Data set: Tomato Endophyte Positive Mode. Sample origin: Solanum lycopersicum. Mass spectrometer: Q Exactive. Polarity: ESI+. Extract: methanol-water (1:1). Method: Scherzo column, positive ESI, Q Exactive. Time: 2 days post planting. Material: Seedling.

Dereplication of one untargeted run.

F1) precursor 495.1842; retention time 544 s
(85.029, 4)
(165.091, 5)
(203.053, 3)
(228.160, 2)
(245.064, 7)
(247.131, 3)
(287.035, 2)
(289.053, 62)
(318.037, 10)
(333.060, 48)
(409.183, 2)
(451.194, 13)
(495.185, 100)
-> Likely formula C22H32O11 ([M+Na]+, ion C22H32NaO11+). (p = 0.98).
Assigned peaks: 495.185: C22H32NaO11+ (precursor) | 451.194: C21H32NaO9+ (loss of CO2) | 289.053: C9H14NaO9+ | 247.131: C13H20NaO3+ | 245.064: C8H14NaO7+ | 203.053: C6H12NaO6+ | 165.091: C10H13O2+ | 85.029: C4H5O2+

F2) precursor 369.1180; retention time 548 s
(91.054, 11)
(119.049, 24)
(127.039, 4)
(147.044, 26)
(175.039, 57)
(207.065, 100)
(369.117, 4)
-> Composition C17H21O9+; not identified further. Likely class: Cinnamic acids and derivatives. (p = 1.00).
Assigned peaks: 369.117: C17H21O9+ (precursor) | 207.065: C11H11O4+ | 175.039: C10H7O3+ | 147.044: C9H7O2+ | 119.049: C8H7O+ | 91.054: C7H7+

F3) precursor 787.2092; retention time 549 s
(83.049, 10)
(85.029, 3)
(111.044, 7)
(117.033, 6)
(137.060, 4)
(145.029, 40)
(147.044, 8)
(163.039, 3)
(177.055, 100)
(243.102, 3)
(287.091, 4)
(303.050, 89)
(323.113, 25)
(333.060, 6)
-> Composition C37H39O19+; not identified further. Likely class: Flavonoids. (p = 0.95).
Assigned peaks: 333.060: C16H13O8+ | 323.113: C16H19O7+ | 303.050: C15H11O7+ | 177.055: C10H9O3+ | 147.044: C9H7O2+ | 145.029: C9H5O2+ | 117.033: C8H5O+ | 111.044: C6H7O2+ | 83.049: C5H7O+
